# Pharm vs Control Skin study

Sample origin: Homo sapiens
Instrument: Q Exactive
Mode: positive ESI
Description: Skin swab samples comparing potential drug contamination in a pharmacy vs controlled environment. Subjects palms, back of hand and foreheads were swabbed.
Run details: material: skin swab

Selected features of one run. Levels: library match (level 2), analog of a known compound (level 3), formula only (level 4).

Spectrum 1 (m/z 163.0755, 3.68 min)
105.034;100% (C7H5O+ loss of C3H6O)
163.076;29% (C10H11O2+ precursor)
131.049;10% (C9H7O+ loss of CH4O)
103.054;3%
95.049;3%
Best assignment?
C10H11O2+; most likely C10H10O2 as [M+H]+. No structure assigned. Confidence 0.93.
Chance of each structure for C10H10O2 [M+H]+: Benzoylacetone, CC(=O)CC(=O)c1ccccc1, p=0.30 | Allyl benzoate, C=CCOC(=O)c1ccccc1, p=0.18 | [6-(2-methoxyethenyl)cyclohexa-2,4-dien-1-ylidene]methanone, COC=CC1C=CC=CC1=C=O, p=0.04 | not listed, p=0.48

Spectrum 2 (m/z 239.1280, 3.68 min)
105.034;100% (C7H5O+ loss of C6H14O3)
163.076;91% (C10H11O2+ loss of C3H8O2)
123.081;11% (C8H11O+ loss of C5H8O3)
95.049;6% (C6H7O+ loss of C7H12O3)
161.097;4% (C11H13O+ loss of C2H6O3)
59.050;4% (C3H7O+ loss of C10H12O3)
85.065;4%
133.101;4%
175.112;4%
203.107;4%
157.101;3%
147.117;3%
97.065;3%
119.085;3%
107.086;3%
193.123;3%
221.118;3%
113.060;3%
121.101;3%
137.024;2%
135.081;2%
109.065;2%
137.097;2%
101.060;2%
127.075;2%
95.086;2%
221.153;2%
Which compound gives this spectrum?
C13H19O4+; most likely C13H18O4 as [M+H]+. No structure assigned. Likely class: Benzene and substituted derivatives. Confidence 0.95.

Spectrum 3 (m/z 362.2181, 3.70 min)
157.086;100% (C8H13O3+)
111.081;32% (C7H11O+)
167.070;18% (C9H11O3+ loss of C8H21NO4)
139.075;13% (C8H11O2+)
97.065;9% (C6H9O+)
309.170;7% (C17H25O5+ loss of 2 H2O + NH3)
313.111;6%
327.180;5% (C17H27O6+ loss of H2O + NH3)
93.070;5% (C7H9+)
163.112;5% (C11H15O+ loss of C6H17NO6)
95.085;5% (C7H11+)
85.028;4% (C4H5O2+)
249.185;4% (C16H25O2+ loss of CH7NO5)
309.206;4%
125.060;4%
125.096;4%
69.070;4%
313.147;4%
166.923;3%
109.065;3%
139.112;3%
123.081;3%
101.060;3%
70.965;2%
54.974;2%
Which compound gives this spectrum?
C17H32NO7+; most likely C17H28O7 as [M+NH4]+. No structure assigned. Confidence 0.93.
Chance of each structure for C17H28O7 [M+NH4]+: Monic acid A, CC(=CC(=O)O)CC1OCC(CC2OC2C(C)C(C)O)C(O)C1O, p=0.28 | not listed, p=0.72

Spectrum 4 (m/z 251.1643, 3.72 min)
93.070;100% (C7H9+ loss of C8H14O3)
133.101;92% (C10H13+ loss of C5H10O3)
151.112;55% (C10H15O+ loss of C5H8O2)
251.164;36% (C15H23O3+ precursor)
123.081;34% (C8H11O+ loss of C7H12O2)
85.065;31% (C5H9O+ loss of C10H14O2)
109.065;28% (C7H9O+ loss of C8H14O2)
107.086;25% (C8H11+ loss of C7H12O3)
175.112;25% (C12H15O+ loss of C3H8O2)
169.122;24% (C10H17O2+ loss of C5H6O)
99.044;23% (C5H7O2+ loss of C10H16O)
105.070;22% (C8H9+ loss of C7H14O3)
81.070;19% (C6H9+ loss of C9H14O3)
147.117;18% (C11H15+ loss of C4H8O3)
233.153;17% (C15H21O2+ loss of H2O)
135.081;17% (C9H11O+ loss of C6H12O2)
111.081;16% (C7H11O+ loss of C8H12O2)
125.096;16% (C8H13O+ loss of C7H10O2)
95.086;13% (C7H11+ loss of C8H12O3)
99.081;13% (C6H11O+ loss of C9H12O2)
193.123;12% (C12H17O2+ loss of C3H6O)
145.101;12% (C11H13+ loss of C4H10O3)
109.101;12% (C8H13+ loss of C7H10O3)
191.143;12% (C13H19O+ loss of C2H4O2)
173.133;11% (C13H17+ loss of C2H6O3)
113.060;11% (C6H9O2+ loss of C9H14O)
157.102;11% (C12H13+ loss of C3H10O3)
119.086;10% (C9H11+ loss of C6H12O3)
149.096;10% (C10H13O+ loss of C5H10O2)
67.055;9% (C5H7+ loss of C10H16O3)
69.034;9% (C4H5O+ loss of C11H18O2)
127.076;8% (C7H11O2+ loss of C8H12O)
215.143;8% (C15H19O+ loss of 2 H2O)
123.117;7% (C9H15+ loss of C6H8O3)
91.054;7% (C7H7+ loss of C8H16O3)
71.050;7% (C4H7O+ loss of C11H16O2)
Identity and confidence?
Ion formula C15H23O3+; adduct and structure open. Confidence 1.00.

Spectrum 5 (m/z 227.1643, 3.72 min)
209.154;100% (C13H21O2+ loss of H2O)
109.101;19% (C8H13+ loss of C5H10O3)
125.096;14% (C8H13O+ loss of C5H10O2)
123.080;12% (C8H11O+ loss of C5H12O2)
151.112;11% (C10H15O+ loss of C3H8O2)
107.086;11% (C8H11+ loss of C5H12O3)
167.070;9%
153.091;8% (C9H13O2+ loss of C4H10O)
99.081;7% (C6H11O+ loss of C7H12O2)
99.044;6% (C5H7O2+ loss of C8H16O)
71.050;5% (C4H7O+ loss of C9H16O2)
191.143;5% (C13H19O+ loss of 2 H2O)
133.101;5% (C10H13+ loss of C3H10O3)
121.101;5% (C9H13+ loss of C4H10O3)
109.065;5% (C7H9O+ loss of C6H14O2)
81.070;5% (C6H9+ loss of C7H14O3)
135.081;5%
85.065;5% (C5H9O+ loss of C8H14O2)
57.071;5% (C4H9+ loss of C9H14O3)
95.086;5% (C7H11+ loss of C6H12O3)
103.076;4% (C5H11O2+ loss of C8H12O)
127.112;4% (C8H15O+ loss of C5H8O2)
93.070;4%
155.071;4%
127.075;4%
173.133;4%
149.133;3%
67.055;3%
75.044;3%
97.101;3%
97.065;3%
83.049;3%
149.097;3%
145.101;3%
227.163;3% (C13H23O3+ precursor)
123.117;3%
What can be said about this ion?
Ion formula C13H23O3+; adduct and structure open. Confidence 1.00.

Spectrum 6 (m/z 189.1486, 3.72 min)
97.101;100% (C7H13+ loss of C3H8O3)
125.096;67% (C8H13O+ loss of C2H8O2)
83.086;36% (C6H11+ loss of C4H10O3)
55.055;34% (C4H7+ loss of C6H14O3)
107.086;22% (C8H11+ loss of C2H10O3)
79.054;14% (C6H7+ loss of C4H14O3)
81.070;8% (C6H9+ loss of C4H12O3)
69.070;8% (C5H9+ loss of C5H12O3)
69.034;6% (C4H5O+ loss of C6H16O2)
143.107;6% (C8H15O2+ loss of C2H6O)
83.049;6% (C5H7O+ loss of C5H14O2)
67.055;5% (C5H7+ loss of C5H14O3)
55.018;4%
171.117;3%
59.050;3%
143.086;2%
68.893;2%
Which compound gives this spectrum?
C10H21O3+; most likely C10H20O3 as [M+H]+. No structure assigned. Confidence 0.96.

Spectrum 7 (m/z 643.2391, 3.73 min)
191.070;100% (C11H11O3+)
181.049;88% (C9H9O4+)
167.070;78% (C9H11O3+)
417.154;20% (C22H25O8+)
233.081;14% (C13H13O4+)
225.076;12% (C11H13O5+)
263.091;11% (C14H15O5+)
131.049;11% (C9H7O+)
173.060;11% (C11H9O2+)
235.099;11%
203.071;9% (C12H11O3+)
207.065;9% (C11H11O4+)
163.075;7% (C10H11O2+)
193.051;7%
145.065;7% (C10H9O+)
325.111;6%
208.074;6%
219.101;6% (C13H15O3+)
385.122;6%
153.055;6% (C8H9O3+)
371.667;6%
205.087;6% (C12H13O3+)
187.076;6% (C12H11O2+)
420.836;5%
165.014;5%
57.923;4%
Annotation?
Tentative: HDPP-syringaresinol (C33H38O13, [M+H]+), COc1cc(C(=O)C(CO)Oc2c(OC)cc(C3OCC4C(c5cc(OC)c(O)c(OC)c5)OCC34)cc2OC)cc(OC)c1O, or a close isomer.

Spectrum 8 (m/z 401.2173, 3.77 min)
83.086;100% (C6H11+)
97.101;61% (C7H13+)
125.096;61% (C8H13O+)
111.081;42% (C7H11O+)
175.097;39% (C8H15O4+)
55.055;33% (C4H7+)
401.217;31% (C20H33O8+ precursor)
189.112;29% (C9H17O4+)
157.086;25% (C8H13O3+)
227.128;22% (C12H19O4+ loss of C8H14O4)
213.112;18% (C11H17O4+ loss of C9H16O4)
107.086;15% (C8H11+)
69.070;14% (C5H9+)
171.102;12% (C9H15O3+)
139.075;10% (C8H11O2+)
129.091;9% (C7H13O2+)
67.055;8% (C5H7+)
383.206;7% (C20H31O7+ loss of H2O)
135.080;6% (C9H11O+)
93.070;6% (C7H9+)
79.054;6% (C6H7+)
81.070;5% (C6H9+)
69.034;4% (C4H5O+)
153.091;4%
143.107;4%
55.018;3%
121.065;2%
95.086;2%
97.065;2%
Best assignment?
Best ion formula, uncertain: C20H33O8+. Confidence 0.70.

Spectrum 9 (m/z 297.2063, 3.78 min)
125.096;100% (C8H13O+ loss of C9H16O3)
139.075;15% (C8H11O2+ loss of C9H18O2)
69.034;15% (C4H5O+)
111.080;7% (C7H11O+ loss of C10H18O3)
185.117;5% (C10H17O3+ loss of C7H12O)
109.065;3%
297.207;2% (C17H29O4+ precursor)
107.085;2%
85.065;2%
101.060;2%
What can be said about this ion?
Best ion formula, uncertain: C17H29O4+. Confidence 0.81.

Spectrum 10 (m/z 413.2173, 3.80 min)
123.081;100% (C8H11O+)
125.096;64% (C8H13O+)
227.128;58% (C12H19O4+ loss of C9H14O4)
97.101;52% (C7H13+)
95.086;50% (C7H11+)
81.070;48% (C6H9+)
189.113;34% (C9H17O4+)
413.218;32% (C21H33O8+ precursor)
79.054;29% (C6H7+)
105.070;24% (C8H9+)
107.086;21% (C8H11+)
187.097;20% (C9H15O4+)
141.091;17% (C8H13O2+)
55.055;15% (C4H7+)
171.102;14% (C9H15O3+)
83.086;13% (C6H11+)
67.055;12% (C5H7+)
169.087;11% (C9H13O3+)
151.076;9% (C9H11O2+)
135.081;8% (C9H11O+)
59.050;8% (C3H7O+)
93.070;8% (C7H9+)
127.076;7% (C7H11O2+)
153.091;6% (C9H13O2+)
139.112;6% (C9H15O+)
69.034;6% (C4H5O+)
147.821;5%
135.060;5%
69.070;5% (C5H9+)
140.850;5%
125.060;5% (C7H9O2+)
149.096;5% (C10H13O+)
Identity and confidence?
Ion formula C21H33O8+; adduct and structure open. This ion alone may not settle the call. Confidence 0.93.

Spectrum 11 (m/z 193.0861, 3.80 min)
161.060;100% (C10H9O2+ loss of CH4O)
133.065;62% (C9H9O+ loss of C2H4O2)
105.070;51% (C8H9+ loss of C3H4O3)
147.117;21%
193.086;19% (C11H13O3+ precursor)
133.101;17%
119.086;12% (C9H11+ loss of C2H2O3)
135.117;11%
93.070;10% (C7H9+ loss of C4H4O3)
175.112;9%
99.044;6% (C5H7O2+ loss of C6H6O)
107.086;6% (C8H11+ loss of C3H2O3)
81.070;6% (C6H9+ loss of C5H4O3)
175.149;6%
91.054;5% (C7H7+ loss of C4H6O3)
115.054;5% (C9H7+ loss of C2H6O3)
135.081;5% (C9H11O+ loss of C2H2O2)
83.049;4% (C5H7O+ loss of C6H6O2)
55.018;4%
95.049;3%
157.101;3%
79.054;3%
109.101;3%
151.112;3%
111.080;3%
95.086;3%
123.081;2%
149.096;2%
143.049;2%
178.977;2%
131.049;2%
67.055;2%
What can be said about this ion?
Ion formula C11H13O3+; adduct and structure open. Confidence 1.00.

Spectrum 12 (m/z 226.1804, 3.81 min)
226.180;100% (C13H24NO2+ precursor)
180.175;78% (C12H22N+ loss of CH2O2)
163.148;35% (C12H19+ loss of CH5NO2)
83.086;28% (C6H11+ loss of C7H13NO2)
81.070;28% (C6H9+ loss of C7H15NO2)
95.086;22% (C7H11+ loss of C6H13NO2)
97.101;21% (C7H13+ loss of C6H11NO2)
107.086;19% (C8H11+ loss of C5H13NO2)
121.101;17% (C9H13+ loss of C4H11NO2)
208.170;17%
93.070;13% (C7H9+ loss of C6H15NO2)
181.159;13% (C12H21O+ loss of CH3NO)
69.070;12% (C5H9+ loss of C8H15NO2)
173.133;10%
67.055;10% (C5H7+ loss of C8H17NO2)
198.186;9%
55.055;9% (C4H7+ loss of C9H17NO2)
124.112;9% (C8H14N+ loss of C5H10O2)
57.070;9% (C4H9+ loss of C9H15NO2)
111.081;7% (C7H11O+ loss of C6H13NO)
114.091;7% (C6H12NO+ loss of C7H12O)
97.065;6% (C6H9O+ loss of C7H15NO)
138.128;6% (C9H16N+ loss of C4H8O2)
125.096;6% (C8H13O+ loss of C5H11NO)
71.086;5% (C5H11+ loss of C8H13NO2)
109.101;5% (C8H13+ loss of C5H11NO2)
79.054;5% (C6H7+ loss of C7H17NO2)
100.076;5% (C5H10NO+ loss of C8H14O)
131.086;5%
135.117;4% (C10H15+ loss of C3H9NO2)
110.096;3% (C7H12N+ loss of C6H12O2)
123.117;3% (C9H15+ loss of C4H9NO2)
71.049;3% (C4H7O+ loss of C9H17NO)
128.107;3% (C7H14NO+ loss of C6H10O)
86.060;3%
85.065;3% (C5H9O+ loss of C8H15NO)
What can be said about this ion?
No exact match. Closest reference: FA 13:1;O2 ([M+H-H2O]+ 227.1642), shifted by -0.9840 (+HN -O). That gives C13H24NO2+. Most simply O replaced by NH (such as acid to amide), position undetermined. Treat the relationship as a lead only.

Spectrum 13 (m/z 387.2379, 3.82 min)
97.101;100% (C7H13+)
125.096;98% (C8H13O+)
189.112;48% (C9H17O4+ loss of C11H18O3)
55.055;39% (C4H7+)
107.086;30% (C8H11+)
83.086;30% (C6H11+)
387.238;29% (C20H35O7+ precursor)
79.055;24% (C6H7+)
171.102;18% (C9H15O3+)
81.070;14% (C6H9+)
67.055;13% (C5H7+)
143.107;12% (C8H15O2+)
227.128;10% (C12H19O4+ loss of C8H16O3)
69.070;8% (C5H9+)
69.034;8% (C4H5O+)
135.080;7% (C9H11O+)
153.091;7% (C9H13O2+)
199.133;7% (C11H19O3+ loss of C9H16O4)
245.139;6% (C12H21O5+ loss of C8H14O2)
369.228;5% (C20H33O6+ loss of H2O)
83.049;4%
93.070;3%
57.034;2%
55.018;2%
85.065;2%
137.060;2%
Identity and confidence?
Ion formula C20H35O7+; adduct and structure open. Confidence 1.00.

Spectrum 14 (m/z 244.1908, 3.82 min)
226.180;100% (C13H24NO2+ loss of H2O)
180.175;27% (C12H22N+ loss of CH2O2 + H2O)
163.148;11% (C12H19+ loss of CH7NO3)
208.170;11% (C13H22NO+ loss of 2 H2O)
81.070;10% (C6H9+ loss of C7H17NO3)
95.085;7% (C7H11+ loss of C6H15NO3)
83.086;7% (C6H11+ loss of C7H15NO3)
121.101;6% (C9H13+ loss of C4H13NO3)
107.086;6% (C8H11+ loss of C5H15NO3)
181.159;5% (C12H21O+ loss of CH5NO2)
97.101;5% (C7H13+ loss of C6H13NO3)
93.070;5% (C7H9+ loss of C6H17NO3)
198.185;5% (C12H24NO+ loss of CH2O2)
173.133;4%
69.070;3%
138.128;3%
111.081;3%
152.079;2%
55.055;2%
125.096;2%
109.101;2%
114.091;2%
Identity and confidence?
C13H26NO3+; most likely C13H25NO3 as [M+H]+. No structure assigned. Confidence 0.99.
Chance of each structure for C13H25NO3 [M+H]+: 13-amino-13-oxotridecanoic acid, NC(=O)CCCCCCCCCCCC(=O)O (in silico), p=0.21 | not listed, p=0.79

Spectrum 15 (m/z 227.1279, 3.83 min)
227.128;100% (C12H19O4+ precursor)
125.096;60% (C8H13O+ loss of C4H6O3)
109.101;37% (C8H13+ loss of C4H6O4)
97.101;30% (C7H13+ loss of C5H6O4)
189.112;27% (C9H17O4+ loss of C3H2)
107.086;22% (C8H11+ loss of C4H8O4)
209.154;22%
123.081;21% (C8H11O+ loss of C4H8O3)
67.055;20% (C5H7+ loss of C7H12O4)
167.070;16% (C9H11O3+ loss of C3H8O)
135.080;16% (C9H11O+ loss of C3H8O3)
55.055;15% (C4H7+ loss of C8H12O4)
121.101;12% (C9H13+ loss of C3H6O4)
79.054;12% (C6H7+ loss of C6H12O4)
151.112;12% (C10H15O+ loss of C2H4O3)
93.070;12% (C7H9+ loss of C5H10O4)
127.112;11% (C8H15O+ loss of C4H4O3)
71.049;11% (C4H7O+ loss of C8H12O3)
81.070;11% (C6H9+ loss of C6H10O4)
153.091;11% (C9H13O2+ loss of C3H6O2)
149.133;10% (C11H17+ loss of CH2O4)
191.107;9% (C12H15O2+ loss of 2 H2O)
83.086;9% (C6H11+ loss of C6H8O4)
171.102;9% (C9H15O3+ loss of C3H4O)
109.065;8% (C7H9O+ loss of C5H10O3)
163.112;8% (C11H15O+ loss of CH2O2 + H2O)
177.055;8%
133.101;8% (C10H13+ loss of C2H6O4)
145.101;8% (C11H13+ loss of CH6O4)
95.085;8% (C7H11+ loss of C5H8O4)
167.143;7%
85.065;7% (C5H9O+ loss of C7H10O3)
173.133;7%
191.142;7%
83.049;7% (C5H7O+ loss of C7H12O3)
69.034;6% (C4H5O+ loss of C8H14O3)
Which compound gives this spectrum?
Ion formula C12H19O4+; adduct and structure open. Confidence 0.99.

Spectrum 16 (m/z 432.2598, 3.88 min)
209.117;100% (C12H17O3+)
81.070;69% (C6H9+)
397.224;51% (C21H33O7+ loss of H2O + NH3)
191.107;50% (C12H15O2+)
167.107;46% (C10H15O2+)
227.128;20% (C12H19O4+)
125.096;19% (C8H13O+)
189.112;18% (C9H17O4+)
149.096;16% (C10H13O+)
101.060;15% (C5H9O2+)
255.160;13% (C14H23O4+ loss of C7H15NO4)
99.044;12% (C5H7O2+)
163.112;11% (C11H15O+)
147.117;10% (C11H15+)
129.054;9% (C6H9O3+)
97.101;9% (C7H13+)
67.055;8% (C5H7+)
97.065;8% (C6H9O+)
93.070;8% (C7H9+)
99.080;7% (C6H11O+)
415.232;7%
83.086;7% (C6H11+)
79.054;6% (C6H7+)
55.055;6% (C4H7+)
135.117;6% (C10H15+)
125.060;6% (C7H9O2+)
86.069;5%
Which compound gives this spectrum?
C21H38NO8+; most likely C21H34O8 as [M+NH4]+. No structure assigned. Confidence 0.96.

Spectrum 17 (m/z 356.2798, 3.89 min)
58.066;100% (C3H8N+)
356.280;71% (C20H38NO4+ precursor)
123.117;24% (C9H15+)
140.143;12% (C9H18N+)
81.070;11% (C6H9+)
84.081;7% (C5H10N+)
95.086;3%
217.144;2%
What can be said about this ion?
Ion formula C20H38NO4+; adduct and structure open. Likely class: Fatty Acyls. Confidence 1.00.

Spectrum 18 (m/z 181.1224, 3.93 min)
181.122;100% (C11H17O2+ precursor)
163.112;31% (C11H15O+ loss of H2O)
123.081;26% (C8H11O+ loss of C3H6O)
135.117;25% (C10H15+ loss of CH2O2)
121.065;20% (C8H9O+ loss of C3H8O)
107.085;19% (C8H11+ loss of C3H6O2)
93.070;17% (C7H9+ loss of C4H8O2)
121.101;17% (C9H13+ loss of C2H4O2)
153.092;15% (C9H13O2+ loss of C2H4)
149.060;13%
163.076;13%
135.080;11% (C9H11O+ loss of C2H6O)
145.101;10% (C11H13+ loss of 2 H2O)
91.054;7% (C7H7+ loss of C4H10O2)
139.075;7% (C8H11O2+ loss of C3H6)
95.049;7% (C6H7O+ loss of C5H10O)
81.070;6% (C6H9+ loss of C5H8O2)
79.055;6% (C6H7+ loss of C5H10O2)
95.086;6% (C7H11+ loss of C4H6O2)
123.044;6% (C7H7O2+ loss of C4H10)
83.049;5% (C5H7O+ loss of C6H10O)
111.044;5% (C6H7O2+ loss of C5H10)
97.065;5% (C6H9O+ loss of C5H8O)
99.044;4% (C5H7O2+ loss of C6H10)
109.065;4% (C7H9O+ loss of C4H8O)
125.060;4% (C7H9O2+ loss of C4H8)
93.034;4% (C6H5O+ loss of C5H12O)
117.070;4% (C9H9+ loss of C2H8O2)
97.028;3% (C5H5O2+ loss of C6H12)
67.055;3% (C5H7+ loss of C6H10O2)
119.085;3% (C9H11+ loss of C2H6O2)
69.034;3% (C4H5O+ loss of C7H12O)
105.070;3% (C8H9+ loss of C3H8O2)
69.070;2% (C5H9+ loss of C6H8O2)
153.128;2% (C10H17O+ loss of CO)
55.018;2% (C3H3O+ loss of C8H14O)
Which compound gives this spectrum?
C11H17O2+; most likely C11H16O2 as [M+H]+. No structure assigned. Confidence 0.79.
Chance of each structure for C11H16O2 [M+H]+: Dihydroactinidiolide, CC1(C)CCCC2(C)OC(=O)C=C12, p=0.27 | 5-(but-3-en-1-yl)-3-propylfuran-2(5H)-one, C=CCCC1C=C(CCC)C(=O)O1, p=0.07 | 1,5-diethyl-8-oxabicyclo[3.2.1]oct-6-en-3-one, CCC12C=CC(CC)(CC(=O)C1)O2, p=0.04 | not listed, p=0.62
